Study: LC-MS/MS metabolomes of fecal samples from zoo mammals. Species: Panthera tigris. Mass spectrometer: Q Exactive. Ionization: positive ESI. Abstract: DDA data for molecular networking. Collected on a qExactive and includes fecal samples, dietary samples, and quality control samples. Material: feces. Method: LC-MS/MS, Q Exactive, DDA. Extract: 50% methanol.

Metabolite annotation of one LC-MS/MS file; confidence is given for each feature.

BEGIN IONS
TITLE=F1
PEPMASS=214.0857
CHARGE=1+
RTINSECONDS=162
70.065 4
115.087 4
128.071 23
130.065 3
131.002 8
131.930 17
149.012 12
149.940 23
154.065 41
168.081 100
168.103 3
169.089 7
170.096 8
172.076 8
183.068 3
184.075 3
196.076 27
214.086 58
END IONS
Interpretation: Ion formula C13H12NO2+; adduct and structure open.
Assigned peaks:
154.065: C11H8N+
168.081: C12H10N+
170.096: C12H12N+
172.076: C11H10NO+
196.076: C13H10NO+
214.086: precursor

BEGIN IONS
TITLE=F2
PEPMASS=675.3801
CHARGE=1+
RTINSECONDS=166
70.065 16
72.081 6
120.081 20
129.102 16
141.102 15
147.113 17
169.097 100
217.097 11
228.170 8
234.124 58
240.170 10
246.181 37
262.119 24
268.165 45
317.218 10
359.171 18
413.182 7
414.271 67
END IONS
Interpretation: C32H51N8O8+; most likely C32H50N8O8 as [M+H]+. No structure assigned.
Chance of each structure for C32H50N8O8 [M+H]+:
CC(NC(=O)C1CCCN1C(=O)C(Cc1ccccc1)NC(=O)C(N)CC(N)=O)C(=O)NC(C(=O)NC(CCCCN)C(=O)O)C(C)C (in silico): 22%
other: 78%
Assigned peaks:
70.065: C4H8N+
72.081: C4H10N+
120.081: C8H10N+
129.102: C6H13N2O+
141.102: C7H13N2O+
147.113: C6H15N2O2+
169.097: C8H13N2O2+
217.097: C12H13N2O2+
228.170: C11H22N3O2+
234.124: C12H16N3O2+
240.170: C12H22N3O2+
246.181: C11H24N3O3+
262.119: C13H16N3O3+
268.165: C13H22N3O3+
317.218: C14H29N4O4+
413.182: C21H25N4O5+
414.271: C19H36N5O5+

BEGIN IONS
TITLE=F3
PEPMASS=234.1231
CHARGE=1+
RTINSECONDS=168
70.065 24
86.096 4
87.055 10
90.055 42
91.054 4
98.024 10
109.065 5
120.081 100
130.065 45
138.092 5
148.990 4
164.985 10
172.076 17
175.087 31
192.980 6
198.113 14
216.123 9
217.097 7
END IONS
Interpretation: Best ion formula, uncertain: C12H16N3O2+.
Assigned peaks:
70.065: C4H8N+
86.096: C5H12N+
87.055: C3H7N2O+
90.055: C3H8NO2+
91.054: C7H7+
98.024: C4H4NO2+
109.065: C7H9O+
120.081: C8H10N+
130.065: C9H8N+
138.092: C8H12NO+
172.076: C11H10NO+
175.087: C10H11N2O+
217.097: C12H13N2O2+

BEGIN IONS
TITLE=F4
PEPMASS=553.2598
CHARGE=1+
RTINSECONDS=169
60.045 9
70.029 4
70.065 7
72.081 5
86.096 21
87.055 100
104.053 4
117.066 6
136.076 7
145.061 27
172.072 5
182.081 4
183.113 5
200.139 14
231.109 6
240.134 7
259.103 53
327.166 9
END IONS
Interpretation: C24H37N6O9+; most likely C24H36N6O9 as [M+H]+. No structure assigned.
Chance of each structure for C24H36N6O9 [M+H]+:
CC(C)CC(NC(=O)C(CC(N)=O)NC(=O)CNC(=O)C(N)CO)C(=O)NC(Cc1ccc(O)cc1)C(=O)O (in silico): 16%
other: 84%
Assigned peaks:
60.045: C2H6NO+
70.029: C3H4NO+
70.065: C4H8N+
72.081: C4H10N+
86.096: C5H12N+
87.055: C3H7N2O+
117.066: C4H9N2O2+
136.076: C8H10NO+
145.061: C5H9N2O3+
172.072: C6H10N3O3+
182.081: C9H12NO3+
183.113: C9H15N2O2+
200.139: C9H18N3O2+
231.109: C8H15N4O4+
240.134: C11H18N3O3+
259.103: C9H15N4O5+
327.166: C14H23N4O5+

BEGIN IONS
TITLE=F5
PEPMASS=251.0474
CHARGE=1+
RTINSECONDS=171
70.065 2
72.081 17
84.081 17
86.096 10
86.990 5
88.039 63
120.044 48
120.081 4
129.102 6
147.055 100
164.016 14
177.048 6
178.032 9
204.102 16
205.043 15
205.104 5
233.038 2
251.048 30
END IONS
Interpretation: C11H11N2O3S+; most likely C11H10N2O3S as [M+H]+. No structure assigned.
Chance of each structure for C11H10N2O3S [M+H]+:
O=C(O)C1CSC2(N1)C(=O)Nc1ccccc12: 26%
O=C(O)C1CSC2Nc3ccccc3C(=O)N21 (in silico): 9%
other: 65%
Assigned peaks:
86.990: C3H3OS+
88.039: C3H6NO2+
120.044: C7H6NO+
147.055: C8H7N2O+
164.016: C8H6NOS+
177.048: C9H9N2S+
178.032: C9H8NOS+
205.043: C10H9N2OS+
251.048: precursor
